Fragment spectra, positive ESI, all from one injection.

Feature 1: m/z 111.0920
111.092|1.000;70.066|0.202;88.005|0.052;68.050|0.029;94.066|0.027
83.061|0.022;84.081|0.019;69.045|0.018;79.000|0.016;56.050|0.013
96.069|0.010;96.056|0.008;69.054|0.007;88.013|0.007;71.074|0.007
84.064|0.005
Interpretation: Ion formula C6H11N2+; adduct and structure open. Estimated probability 1.00. Elutes at 1350 s.
Peak assignments: m/z 56.050 C3H6N+ (loss of C3H5N); m/z 68.050 C4H6N+ (loss of C2H5N); m/z 69.045 C3H5N2+ (loss of C3H6); m/z 70.066 C4H8N+ (loss of C2H3N); m/z 83.061 C4H7N2+ (loss of C2H4); m/z 84.081 C5H10N+ (loss of HCN); m/z 94.066 C6H8N+ (loss of NH3); m/z 111.092 C6H11N2+ (precursor)

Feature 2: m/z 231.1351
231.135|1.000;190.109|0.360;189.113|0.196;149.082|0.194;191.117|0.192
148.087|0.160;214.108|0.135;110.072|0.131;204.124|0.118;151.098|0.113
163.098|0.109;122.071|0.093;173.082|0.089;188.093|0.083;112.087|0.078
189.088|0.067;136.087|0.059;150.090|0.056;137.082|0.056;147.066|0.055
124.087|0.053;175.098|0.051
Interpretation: Ion formula C11H15N6+; adduct and structure open. Another ion of the same compound would help confirm this. Estimated probability 0.97. Elutes at 1350 s.
Peak assignments: m/z 110.072 C5H8N3+; m/z 112.087 C5H10N3+; m/z 122.071 C6H8N3+; m/z 124.087 C6H10N3+; m/z 136.087 C7H10N3+ (loss of C4H5N3); m/z 137.082 C6H9N4+ (loss of C5H6N2); m/z 147.066 C7H7N4+ (loss of C4H8N2); m/z 148.087 C8H10N3+ (loss of C3H5N3); m/z 149.082 C7H9N4+ (loss of C4H6N2); m/z 150.090 C7H10N4+•; m/z 151.098 C7H11N4+ (loss of C4H4N2); m/z 163.098 C8H11N4+ (loss of C3H4N2); m/z 173.082 C9H9N4+ (loss of C2H6N2); m/z 175.098 C9H11N4+ (loss of C2H4N2); m/z 189.113 C10H13N4+ (loss of CH2N2); m/z 190.109 C9H12N5+ (loss of C2H3N); m/z 191.117 C9H13N5+•; m/z 231.135 C11H15N6+ (precursor)

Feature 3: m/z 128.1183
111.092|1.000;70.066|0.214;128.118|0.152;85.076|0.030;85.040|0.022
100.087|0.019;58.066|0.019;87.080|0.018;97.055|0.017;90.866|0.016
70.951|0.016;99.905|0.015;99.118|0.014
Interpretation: Ion formula C6H14N3+; adduct and structure open. Estimated probability 1.00. Elutes at 1350 s.
Ranked candidates for C6H13N3 [M+H]+: 12% (2-methyl-1,4,5,6-tetrahydropyrimidin-6-yl)methanamine, CC1=NCCC(CN)N1; 6% 3-(3-aminopropylamino)propanenitrile, N#CCCNCCCN; 82% none of these
Peak assignments: m/z 70.066 C4H8N+ (loss of C2H6N2); m/z 111.092 C6H11N2+ (loss of NH3); m/z 128.118 C6H14N3+ (precursor)

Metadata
MS platform: Q Exactive
Method: C18 reversed phase UPLC, positive mode, Q Exactive
Run type: blank
Data set: Massive Cotton pos gutcontent faeces
